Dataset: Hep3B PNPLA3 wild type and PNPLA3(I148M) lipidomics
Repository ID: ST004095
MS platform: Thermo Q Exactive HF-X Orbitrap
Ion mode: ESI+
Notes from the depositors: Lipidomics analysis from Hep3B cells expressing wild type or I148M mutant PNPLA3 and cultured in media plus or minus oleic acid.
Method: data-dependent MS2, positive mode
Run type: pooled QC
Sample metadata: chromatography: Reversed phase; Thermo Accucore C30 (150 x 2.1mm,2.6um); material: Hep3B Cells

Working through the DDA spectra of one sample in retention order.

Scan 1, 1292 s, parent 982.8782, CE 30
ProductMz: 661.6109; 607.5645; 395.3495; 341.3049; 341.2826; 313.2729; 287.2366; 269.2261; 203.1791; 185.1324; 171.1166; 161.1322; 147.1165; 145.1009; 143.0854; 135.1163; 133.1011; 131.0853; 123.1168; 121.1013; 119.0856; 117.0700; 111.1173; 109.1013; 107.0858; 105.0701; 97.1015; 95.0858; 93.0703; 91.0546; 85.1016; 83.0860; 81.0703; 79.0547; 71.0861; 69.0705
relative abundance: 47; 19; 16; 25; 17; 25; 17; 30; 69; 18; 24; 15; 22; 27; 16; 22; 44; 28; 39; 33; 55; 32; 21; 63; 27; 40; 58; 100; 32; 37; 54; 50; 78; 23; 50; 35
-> Best ion formula, uncertain: C63H116NO6+.
Fragment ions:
- m/z 341.3049 C21H41O3+
- m/z 287.2366 C20H31O+
- m/z 269.2261 C20H29+
- m/z 203.1791 C15H23+
- m/z 185.1324 C14H17+
- m/z 171.1166 C13H15+
- m/z 161.1322 C12H17+
- m/z 147.1165 C11H15+
- m/z 145.1009 C11H13+
- m/z 143.0854 C11H11+
- m/z 135.1163 C10H15+
- m/z 133.1011 C10H13+
- m/z 131.0853 C10H11+
- m/z 123.1168 C9H15+
- m/z 121.1013 C9H13+
- m/z 119.0856 C9H11+
- m/z 117.0700 C9H9+
- m/z 111.1173 C8H15+
- m/z 109.1013 C8H13+
- m/z 107.0858 C8H11+
- m/z 105.0701 C8H9+
- m/z 97.1015 C7H13+
- m/z 95.0858 C7H11+
- m/z 93.0703 C7H9+
- m/z 91.0546 C7H7+
- m/z 85.1016 C6H13+
- m/z 83.0860 C6H11+
- m/z 81.0703 C6H9+
- m/z 79.0547 C6H7+
- m/z 71.0861 C5H11+
- m/z 69.0705 C5H9+

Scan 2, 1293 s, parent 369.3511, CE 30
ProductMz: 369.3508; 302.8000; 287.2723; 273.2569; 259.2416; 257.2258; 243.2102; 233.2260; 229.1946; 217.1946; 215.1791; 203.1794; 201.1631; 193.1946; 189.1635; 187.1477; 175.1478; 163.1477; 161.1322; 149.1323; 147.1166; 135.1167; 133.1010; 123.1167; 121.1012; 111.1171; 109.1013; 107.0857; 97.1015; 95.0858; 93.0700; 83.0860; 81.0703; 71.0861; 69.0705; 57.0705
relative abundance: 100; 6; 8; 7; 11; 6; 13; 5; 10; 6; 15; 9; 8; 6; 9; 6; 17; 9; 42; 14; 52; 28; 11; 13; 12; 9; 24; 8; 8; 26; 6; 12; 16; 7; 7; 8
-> The ion is C27H45+. Likely class: Steroids and steroid derivatives. May be an in-source fragment.
Fragment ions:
- m/z 369.3508 precursor
- m/z 259.2416 C19H31+ loss of C8H14
- m/z 233.2260 C17H29+ loss of C10H16
- m/z 217.1946 C16H25+ loss of C11H20
- m/z 215.1791 C16H23+ loss of C11H22
- m/z 203.1794 C15H23+ loss of C12H22
- m/z 193.1946 C14H25+ loss of C13H20
- m/z 189.1635 C14H21+ loss of C13H24
- m/z 187.1477 C14H19+ loss of C13H26
- m/z 175.1478 C13H19+ loss of C14H26
- m/z 163.1477 C12H19+
- m/z 161.1322 C12H17+
- m/z 149.1323 C11H17+
- m/z 147.1166 C11H15+
- m/z 135.1167 C10H15+
- m/z 133.1010 C10H13+
- m/z 123.1167 C9H15+
- m/z 121.1012 C9H13+
- m/z 111.1171 C8H15+
- m/z 109.1013 C8H13+
- m/z 107.0857 C8H11+
- m/z 97.1015 C7H13+
- m/z 95.0858 C7H11+
- m/z 93.0700 C7H9+
- m/z 83.0860 C6H11+
- m/z 81.0703 C6H9+
- m/z 71.0861 C5H11+
- m/z 69.0705 C5H9+
- m/z 57.0705 C4H9+

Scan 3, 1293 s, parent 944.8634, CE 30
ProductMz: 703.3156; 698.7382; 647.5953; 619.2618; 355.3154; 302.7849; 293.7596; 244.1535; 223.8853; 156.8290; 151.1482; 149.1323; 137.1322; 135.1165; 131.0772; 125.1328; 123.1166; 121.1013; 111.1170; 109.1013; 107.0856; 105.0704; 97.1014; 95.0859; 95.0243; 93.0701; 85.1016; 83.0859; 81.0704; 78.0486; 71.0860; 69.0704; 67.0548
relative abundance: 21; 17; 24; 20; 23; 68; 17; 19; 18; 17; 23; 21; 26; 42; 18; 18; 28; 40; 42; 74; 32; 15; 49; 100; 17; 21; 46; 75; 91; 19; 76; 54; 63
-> Ion C60H114NO6+, likely [M+NH4]+ of C60H110O6; structure open.
Fragment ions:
- m/z 151.1482 C11H19+
- m/z 149.1323 C11H17+
- m/z 137.1322 C10H17+
- m/z 135.1165 C10H15+
- m/z 125.1328 C9H17+
- m/z 123.1166 C9H15+
- m/z 121.1013 C9H13+
- m/z 111.1170 C8H15+
- m/z 109.1013 C8H13+
- m/z 107.0856 C8H11+
- m/z 105.0704 C8H9+
- m/z 97.1014 C7H13+
- m/z 95.0859 C7H11+
- m/z 93.0701 C7H9+
- m/z 85.1016 C6H13+
- m/z 83.0859 C6H11+
- m/z 81.0704 C6H9+
- m/z 71.0860 C5H11+
- m/z 69.0704 C5H9+
- m/z 67.0548 C5H7+

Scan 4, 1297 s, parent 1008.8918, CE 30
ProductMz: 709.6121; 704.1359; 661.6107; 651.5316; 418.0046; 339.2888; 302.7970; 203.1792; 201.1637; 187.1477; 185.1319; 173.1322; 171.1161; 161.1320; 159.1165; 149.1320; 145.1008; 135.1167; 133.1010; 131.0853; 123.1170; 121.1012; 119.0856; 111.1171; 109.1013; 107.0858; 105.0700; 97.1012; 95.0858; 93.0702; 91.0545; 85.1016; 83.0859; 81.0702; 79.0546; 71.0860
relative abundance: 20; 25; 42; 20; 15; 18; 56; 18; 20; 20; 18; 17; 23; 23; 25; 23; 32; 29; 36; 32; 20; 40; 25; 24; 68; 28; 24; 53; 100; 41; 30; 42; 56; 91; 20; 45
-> Ion C65H118NO6+, likely [M+NH4]+ of C65H114O6; structure open.
Fragment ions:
- m/z 203.1792 C15H23+
- m/z 201.1637 C15H21+
- m/z 187.1477 C14H19+
- m/z 173.1322 C13H17+
- m/z 161.1320 C12H17+
- m/z 159.1165 C12H15+
- m/z 149.1320 C11H17+
- m/z 145.1008 C11H13+
- m/z 135.1167 C10H15+
- m/z 133.1010 C10H13+
- m/z 131.0853 C10H11+
- m/z 123.1170 C9H15+
- m/z 121.1012 C9H13+
- m/z 119.0856 C9H11+
- m/z 111.1171 C8H15+
- m/z 109.1013 C8H13+
- m/z 107.0858 C8H11+
- m/z 105.0700 C8H9+
- m/z 97.1012 C7H13+
- m/z 95.0858 C7H11+
- m/z 93.0702 C7H9+
- m/z 91.0545 C7H7+
- m/z 85.1016 C6H13+
- m/z 83.0859 C6H11+
- m/z 81.0702 C6H9+
- m/z 79.0546 C6H7+
- m/z 71.0860 C5H11+

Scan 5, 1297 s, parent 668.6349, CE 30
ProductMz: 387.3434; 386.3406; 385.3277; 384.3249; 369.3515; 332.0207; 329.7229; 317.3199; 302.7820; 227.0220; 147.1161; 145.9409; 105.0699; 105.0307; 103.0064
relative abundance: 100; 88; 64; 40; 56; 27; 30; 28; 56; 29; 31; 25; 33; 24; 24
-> Lipid: CE 18:1 (C45H78O2, [M+NH4]+).
Fragment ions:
- m/z 369.3515 C27H45+
- m/z 105.0699 C8H9+

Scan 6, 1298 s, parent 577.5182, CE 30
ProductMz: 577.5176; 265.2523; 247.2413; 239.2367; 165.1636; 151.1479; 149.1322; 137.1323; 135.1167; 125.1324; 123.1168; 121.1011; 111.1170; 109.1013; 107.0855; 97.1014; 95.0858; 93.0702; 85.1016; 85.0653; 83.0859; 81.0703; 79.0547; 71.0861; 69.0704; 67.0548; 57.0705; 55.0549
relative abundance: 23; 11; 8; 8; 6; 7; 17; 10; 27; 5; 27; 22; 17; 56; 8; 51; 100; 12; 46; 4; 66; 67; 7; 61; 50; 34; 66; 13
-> The ion is C37H69O4+.
Fragment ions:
- m/z 577.5176 precursor
- m/z 265.2523 C18H33O+
- m/z 239.2367 C16H31O+
- m/z 165.1636 C12H21+
- m/z 151.1479 C11H19+
- m/z 149.1322 C11H17+
- m/z 137.1323 C10H17+
- m/z 135.1167 C10H15+
- m/z 125.1324 C9H17+
- m/z 123.1168 C9H15+
- m/z 121.1011 C9H13+
- m/z 111.1170 C8H15+
- m/z 109.1013 C8H13+
- m/z 107.0855 C8H11+
- m/z 97.1014 C7H13+
- m/z 95.0858 C7H11+
- m/z 93.0702 C7H9+
- m/z 85.1016 C6H13+
- m/z 85.0653 C5H9O+
- m/z 83.0859 C6H11+
- m/z 81.0703 C6H9+
- m/z 79.0547 C6H7+
- m/z 71.0861 C5H11+
- m/z 69.0704 C5H9+
- m/z 67.0548 C5H7+
- m/z 57.0705 C4H9+
- m/z 55.0549 C4H7+

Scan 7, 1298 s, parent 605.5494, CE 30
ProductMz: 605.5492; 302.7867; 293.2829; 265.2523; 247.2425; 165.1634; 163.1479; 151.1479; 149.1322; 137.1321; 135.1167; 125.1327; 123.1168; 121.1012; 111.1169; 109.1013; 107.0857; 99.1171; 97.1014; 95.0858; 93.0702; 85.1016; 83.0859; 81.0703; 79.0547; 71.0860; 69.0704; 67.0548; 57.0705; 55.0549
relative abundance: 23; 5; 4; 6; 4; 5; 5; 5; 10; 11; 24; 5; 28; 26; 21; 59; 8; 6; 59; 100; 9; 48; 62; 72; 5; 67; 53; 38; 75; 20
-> Ion C39H73O4+, likely [M+H-H2O]+ of C39H74O5; structure open. Likely class: Glycerolipids.
Fragment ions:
- m/z 605.5492 precursor
- m/z 265.2523 C18H33O+
- m/z 247.2425 C18H31+
- m/z 165.1634 C12H21+
- m/z 163.1479 C12H19+
- m/z 151.1479 C11H19+
- m/z 149.1322 C11H17+
- m/z 137.1321 C10H17+
- m/z 135.1167 C10H15+
- m/z 125.1327 C9H17+
- m/z 123.1168 C9H15+
- m/z 121.1012 C9H13+
- m/z 111.1169 C8H15+
- m/z 109.1013 C8H13+
- m/z 107.0857 C8H11+
- m/z 99.1171 C7H15+
- m/z 97.1014 C7H13+
- m/z 95.0858 C7H11+
- m/z 93.0702 C7H9+
- m/z 85.1016 C6H13+
- m/z 83.0859 C6H11+
- m/z 81.0703 C6H9+
- m/z 79.0547 C6H7+
- m/z 71.0860 C5H11+
- m/z 69.0704 C5H9+
- m/z 67.0548 C5H7+
- m/z 57.0705 C4H9+
- m/z 55.0549 C4H7+

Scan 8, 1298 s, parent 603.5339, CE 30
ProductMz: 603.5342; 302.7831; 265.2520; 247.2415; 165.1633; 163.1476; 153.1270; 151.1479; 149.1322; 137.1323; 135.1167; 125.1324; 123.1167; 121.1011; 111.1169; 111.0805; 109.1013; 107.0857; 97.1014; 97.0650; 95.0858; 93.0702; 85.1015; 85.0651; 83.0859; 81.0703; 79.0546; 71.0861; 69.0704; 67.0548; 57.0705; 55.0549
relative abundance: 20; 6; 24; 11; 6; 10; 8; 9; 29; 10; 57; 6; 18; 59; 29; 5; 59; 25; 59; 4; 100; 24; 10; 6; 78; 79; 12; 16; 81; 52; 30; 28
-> The ion is C39H71O4+.
Fragment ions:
- m/z 603.5342 precursor
- m/z 165.1633 C12H21+
- m/z 163.1476 C12H19+
- m/z 153.1270 C10H17O+
- m/z 151.1479 C11H19+
- m/z 149.1322 C11H17+
- m/z 137.1323 C10H17+
- m/z 135.1167 C10H15+
- m/z 125.1324 C9H17+
- m/z 123.1167 C9H15+
- m/z 121.1011 C9H13+
- m/z 111.1169 C8H15+
- m/z 111.0805 C7H11O+
- m/z 109.1013 C8H13+
- m/z 107.0857 C8H11+
- m/z 97.1014 C7H13+
- m/z 97.0650 C6H9O+
- m/z 95.0858 C7H11+
- m/z 93.0702 C7H9+
- m/z 85.1015 C6H13+
- m/z 85.0651 C5H9O+
- m/z 83.0859 C6H11+
- m/z 81.0703 C6H9+
- m/z 79.0546 C6H7+
- m/z 71.0861 C5H11+
- m/z 69.0704 C5H9+
- m/z 67.0548 C5H7+
- m/z 57.0705 C4H9+
- m/z 55.0549 C4H7+

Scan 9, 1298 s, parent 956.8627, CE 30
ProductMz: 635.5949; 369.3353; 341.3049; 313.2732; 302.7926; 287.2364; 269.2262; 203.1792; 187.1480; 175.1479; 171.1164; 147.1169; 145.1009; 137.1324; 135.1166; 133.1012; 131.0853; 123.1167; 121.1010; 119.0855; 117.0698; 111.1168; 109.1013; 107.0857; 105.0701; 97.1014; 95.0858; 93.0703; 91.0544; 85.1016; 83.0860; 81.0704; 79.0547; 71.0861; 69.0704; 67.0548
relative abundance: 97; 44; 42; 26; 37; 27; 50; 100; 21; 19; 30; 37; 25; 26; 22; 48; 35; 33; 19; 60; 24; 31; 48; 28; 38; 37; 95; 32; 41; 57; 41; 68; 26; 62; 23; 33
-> Best ion formula, uncertain: C61H114NO6+.
Fragment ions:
- m/z 341.3049 C21H41O3+
- m/z 269.2262 C20H29+
- m/z 203.1792 C15H23+
- m/z 187.1480 C14H19+
- m/z 175.1479 C13H19+
- m/z 171.1164 C13H15+
- m/z 147.1169 C11H15+
- m/z 145.1009 C11H13+
- m/z 137.1324 C10H17+
- m/z 135.1166 C10H15+
- m/z 133.1012 C10H13+
- m/z 131.0853 C10H11+
- m/z 123.1167 C9H15+
- m/z 121.1010 C9H13+
- m/z 119.0855 C9H11+
- m/z 117.0698 C9H9+
- m/z 111.1168 C8H15+
- m/z 109.1013 C8H13+
- m/z 107.0857 C8H11+
- m/z 105.0701 C8H9+
- m/z 97.1014 C7H13+
- m/z 95.0858 C7H11+
- m/z 93.0703 C7H9+
- m/z 91.0544 C7H7+
- m/z 85.1016 C6H13+
- m/z 83.0860 C6H11+
- m/z 81.0704 C6H9+
- m/z 79.0547 C6H7+
- m/z 71.0861 C5H11+
- m/z 69.0704 C5H9+
- m/z 67.0548 C5H7+

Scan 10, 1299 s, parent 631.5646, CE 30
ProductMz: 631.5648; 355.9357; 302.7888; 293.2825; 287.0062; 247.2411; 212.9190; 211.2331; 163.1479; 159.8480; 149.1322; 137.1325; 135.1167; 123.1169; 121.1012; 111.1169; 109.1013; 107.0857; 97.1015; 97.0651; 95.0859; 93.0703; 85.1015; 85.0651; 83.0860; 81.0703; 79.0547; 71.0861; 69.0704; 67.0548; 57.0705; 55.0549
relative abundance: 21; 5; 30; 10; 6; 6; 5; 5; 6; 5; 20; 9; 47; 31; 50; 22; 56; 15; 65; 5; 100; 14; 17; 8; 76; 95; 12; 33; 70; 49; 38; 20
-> The ion is C41H75O4+.
Fragment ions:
- m/z 631.5648 precursor
- m/z 163.1479 C12H19+
- m/z 149.1322 C11H17+
- m/z 137.1325 C10H17+
- m/z 135.1167 C10H15+
- m/z 123.1169 C9H15+
- m/z 121.1012 C9H13+
- m/z 111.1169 C8H15+
- m/z 109.1013 C8H13+
- m/z 107.0857 C8H11+
- m/z 97.1015 C7H13+
- m/z 97.0651 C6H9O+
- m/z 95.0859 C7H11+
- m/z 93.0703 C7H9+
- m/z 85.1015 C6H13+
- m/z 85.0651 C5H9O+
- m/z 83.0860 C6H11+
- m/z 81.0703 C6H9+
- m/z 79.0547 C6H7+
- m/z 71.0861 C5H11+
- m/z 69.0704 C5H9+
- m/z 67.0548 C5H7+
- m/z 57.0705 C4H9+
- m/z 55.0549 C4H7+

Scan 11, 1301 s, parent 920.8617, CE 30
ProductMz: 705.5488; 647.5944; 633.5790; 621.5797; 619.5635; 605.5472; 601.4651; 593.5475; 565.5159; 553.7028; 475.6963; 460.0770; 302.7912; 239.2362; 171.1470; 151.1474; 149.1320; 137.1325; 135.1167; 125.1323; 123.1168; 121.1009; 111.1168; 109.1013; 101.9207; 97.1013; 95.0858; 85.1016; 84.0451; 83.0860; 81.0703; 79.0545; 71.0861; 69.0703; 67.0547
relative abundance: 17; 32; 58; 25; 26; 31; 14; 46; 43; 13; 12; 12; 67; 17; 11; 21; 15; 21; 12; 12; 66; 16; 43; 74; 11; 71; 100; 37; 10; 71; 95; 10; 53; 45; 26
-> The ion is C58H114NO6+.
Fragment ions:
- m/z 149.1320 C11H17+
- m/z 137.1325 C10H17+
- m/z 135.1167 C10H15+
- m/z 125.1323 C9H17+
- m/z 123.1168 C9H15+
- m/z 121.1009 C9H13+
- m/z 111.1168 C8H15+
- m/z 109.1013 C8H13+
- m/z 97.1013 C7H13+
- m/z 95.0858 C7H11+
- m/z 85.1016 C6H13+
- m/z 83.0860 C6H11+
- m/z 81.0703 C6H9+
- m/z 79.0545 C6H7+
- m/z 71.0861 C5H11+
- m/z 69.0703 C5H9+
- m/z 67.0547 C5H7+

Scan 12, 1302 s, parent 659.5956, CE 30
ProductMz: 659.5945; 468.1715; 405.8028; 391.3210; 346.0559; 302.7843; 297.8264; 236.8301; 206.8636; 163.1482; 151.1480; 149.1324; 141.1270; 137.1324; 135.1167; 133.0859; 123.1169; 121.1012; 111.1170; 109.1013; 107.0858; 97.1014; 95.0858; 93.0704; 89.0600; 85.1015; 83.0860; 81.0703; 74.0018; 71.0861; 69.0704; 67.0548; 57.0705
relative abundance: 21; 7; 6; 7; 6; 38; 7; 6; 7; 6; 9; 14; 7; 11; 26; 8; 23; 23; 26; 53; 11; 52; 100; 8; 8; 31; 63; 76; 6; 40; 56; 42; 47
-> Ion C43H79O4+, likely [M+H-H2O]+ of C43H80O5; structure open.
Fragment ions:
- m/z 659.5945 precursor
- m/z 391.3210 C25H43O3+
- m/z 163.1482 C12H19+
- m/z 151.1480 C11H19+
- m/z 149.1324 C11H17+
- m/z 141.1270 C9H17O+
- m/z 137.1324 C10H17+
- m/z 135.1167 C10H15+
- m/z 123.1169 C9H15+
- m/z 121.1012 C9H13+
- m/z 111.1170 C8H15+
- m/z 109.1013 C8H13+
- m/z 107.0858 C8H11+
- m/z 97.1014 C7H13+
- m/z 95.0858 C7H11+
- m/z 93.0704 C7H9+
- m/z 85.1015 C6H13+
- m/z 83.0860 C6H11+
- m/z 81.0703 C6H9+
- m/z 71.0861 C5H11+
- m/z 69.0704 C5H9+
- m/z 67.0548 C5H7+
- m/z 57.0705 C4H9+

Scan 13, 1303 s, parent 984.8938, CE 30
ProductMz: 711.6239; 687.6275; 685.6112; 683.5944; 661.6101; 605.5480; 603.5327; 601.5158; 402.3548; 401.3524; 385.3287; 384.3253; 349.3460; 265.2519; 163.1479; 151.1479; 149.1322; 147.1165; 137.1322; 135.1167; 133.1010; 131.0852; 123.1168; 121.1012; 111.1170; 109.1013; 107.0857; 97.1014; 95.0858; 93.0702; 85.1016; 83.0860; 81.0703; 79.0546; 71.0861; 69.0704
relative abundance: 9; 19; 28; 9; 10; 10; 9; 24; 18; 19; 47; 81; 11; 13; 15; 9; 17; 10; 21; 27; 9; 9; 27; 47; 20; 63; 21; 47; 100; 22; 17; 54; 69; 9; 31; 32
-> triacylglycerol; TG 60:4; C63H114O6; [M+NH4]+.
Fragment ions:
- m/z 163.1479 C12H19+
- m/z 151.1479 C11H19+
- m/z 149.1322 C11H17+
- m/z 147.1165 C11H15+
- m/z 137.1322 C10H17+
- m/z 135.1167 C10H15+
- m/z 133.1010 C10H13+
- m/z 131.0852 C10H11+
- m/z 123.1168 C9H15+
- m/z 121.1012 C9H13+
- m/z 111.1170 C8H15+
- m/z 109.1013 C8H13+
- m/z 107.0857 C8H11+
- m/z 97.1014 C7H13+
- m/z 95.0858 C7H11+
- m/z 93.0702 C7H9+
- m/z 85.1016 C6H13+
- m/z 83.0860 C6H11+
- m/z 81.0703 C6H9+
- m/z 79.0546 C6H7+
- m/z 71.0861 C5H11+
- m/z 69.0704 C5H9+

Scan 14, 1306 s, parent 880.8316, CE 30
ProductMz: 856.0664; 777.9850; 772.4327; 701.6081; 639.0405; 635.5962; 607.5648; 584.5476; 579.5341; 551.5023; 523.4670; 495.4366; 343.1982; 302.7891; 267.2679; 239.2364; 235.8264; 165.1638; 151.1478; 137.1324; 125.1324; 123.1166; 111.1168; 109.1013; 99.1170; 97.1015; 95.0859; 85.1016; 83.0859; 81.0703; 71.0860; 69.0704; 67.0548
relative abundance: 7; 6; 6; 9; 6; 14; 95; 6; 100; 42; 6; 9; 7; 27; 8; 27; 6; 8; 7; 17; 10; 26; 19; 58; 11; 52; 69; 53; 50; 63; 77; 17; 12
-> Lipid: TG 52:0 (C55H106O6, [M+NH4]+). Sum composition; the individual chains are not resolved.
Fragment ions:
- m/z 267.2679 C18H35O+
- m/z 165.1638 C12H21+
- m/z 151.1478 C11H19+
- m/z 137.1324 C10H17+
- m/z 125.1324 C9H17+
- m/z 123.1166 C9H15+
- m/z 111.1168 C8H15+
- m/z 109.1013 C8H13+
- m/z 99.1170 C7H15+
- m/z 97.1015 C7H13+
- m/z 95.0859 C7H11+
- m/z 85.1016 C6H13+
- m/z 83.0859 C6H11+
- m/z 81.0703 C6H9+
- m/z 71.0860 C5H11+
- m/z 69.0704 C5H9+
- m/z 67.0548 C5H7+

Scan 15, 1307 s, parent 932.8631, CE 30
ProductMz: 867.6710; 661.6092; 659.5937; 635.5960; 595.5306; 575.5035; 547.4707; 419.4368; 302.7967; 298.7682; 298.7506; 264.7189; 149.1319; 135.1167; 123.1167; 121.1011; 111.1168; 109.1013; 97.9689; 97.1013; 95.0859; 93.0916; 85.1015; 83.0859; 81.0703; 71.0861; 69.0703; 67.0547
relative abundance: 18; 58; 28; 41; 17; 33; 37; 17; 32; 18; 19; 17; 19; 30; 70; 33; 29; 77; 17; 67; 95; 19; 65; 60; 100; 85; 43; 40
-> Ion C59H114NO6+, likely [M+NH4]+ of C59H110O6; structure open. Likely class: Glycerolipids.
Fragment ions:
- m/z 595.5306 C37H71O5+
- m/z 575.5035 C37H67O4+
- m/z 149.1319 C11H17+
- m/z 135.1167 C10H15+
- m/z 123.1167 C9H15+
- m/z 121.1011 C9H13+
- m/z 111.1168 C8H15+
- m/z 109.1013 C8H13+
- m/z 97.1013 C7H13+
- m/z 95.0859 C7H11+
- m/z 85.1015 C6H13+
- m/z 83.0859 C6H11+
- m/z 81.0703 C6H9+
- m/z 71.0861 C5H11+
- m/z 69.0703 C5H9+
- m/z 67.0547 C5H7+

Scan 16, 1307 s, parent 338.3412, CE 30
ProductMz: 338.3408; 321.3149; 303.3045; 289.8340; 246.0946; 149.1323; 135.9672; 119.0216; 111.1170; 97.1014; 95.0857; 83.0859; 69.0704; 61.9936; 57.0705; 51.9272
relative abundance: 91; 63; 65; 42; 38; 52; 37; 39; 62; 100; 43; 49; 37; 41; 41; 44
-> The ion is C22H44NO+.
Fragment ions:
- m/z 338.3408 precursor
- m/z 303.3045 C22H39+ loss of H2O + NH3
- m/z 149.1323 C11H17+ loss of C11H27NO
- m/z 111.1170 C8H15+
- m/z 97.1014 C7H13+
- m/z 95.0857 C7H11+
- m/z 83.0859 C6H11+
- m/z 69.0704 C5H9+
- m/z 57.0705 C4H9+

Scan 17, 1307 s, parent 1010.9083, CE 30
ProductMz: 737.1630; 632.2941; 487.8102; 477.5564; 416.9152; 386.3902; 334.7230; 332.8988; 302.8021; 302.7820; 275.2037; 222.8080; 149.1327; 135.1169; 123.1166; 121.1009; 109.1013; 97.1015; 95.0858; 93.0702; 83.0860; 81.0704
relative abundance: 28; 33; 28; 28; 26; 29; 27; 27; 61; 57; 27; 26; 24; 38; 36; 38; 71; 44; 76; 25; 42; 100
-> Ion C65H120NO6+, likely [M+NH4]+ of C65H116O6; structure open.
Fragment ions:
- m/z 149.1327 C11H17+
- m/z 135.1169 C10H15+
- m/z 123.1166 C9H15+
- m/z 121.1009 C9H13+
- m/z 109.1013 C8H13+
- m/z 97.1015 C7H13+
- m/z 95.0858 C7H11+
- m/z 93.0702 C7H9+
- m/z 83.0860 C6H11+
- m/z 81.0704 C6H9+

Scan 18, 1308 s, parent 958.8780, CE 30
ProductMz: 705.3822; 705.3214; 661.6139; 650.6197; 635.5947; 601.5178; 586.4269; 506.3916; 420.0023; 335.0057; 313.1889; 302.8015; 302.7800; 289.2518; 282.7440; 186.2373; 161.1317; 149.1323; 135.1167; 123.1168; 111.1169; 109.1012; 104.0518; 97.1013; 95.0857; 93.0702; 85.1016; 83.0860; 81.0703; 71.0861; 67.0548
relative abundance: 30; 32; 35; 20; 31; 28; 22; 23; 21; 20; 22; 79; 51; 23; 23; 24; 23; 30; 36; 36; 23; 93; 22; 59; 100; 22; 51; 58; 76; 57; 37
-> The ion is C61H116NO6+.
Fragment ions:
- m/z 661.6139 C43H81O4+
- m/z 313.1889 C16H27NO5+•
- m/z 149.1323 C11H17+
- m/z 135.1167 C10H15+
- m/z 123.1168 C9H15+
- m/z 111.1169 C8H15+
- m/z 109.1012 C8H13+
- m/z 97.1013 C7H13+
- m/z 95.0857 C7H11+
- m/z 93.0702 C7H9+
- m/z 85.1016 C6H13+
- m/z 83.0860 C6H11+
- m/z 81.0703 C6H9+
- m/z 71.0861 C5H11+
- m/z 67.0548 C5H7+
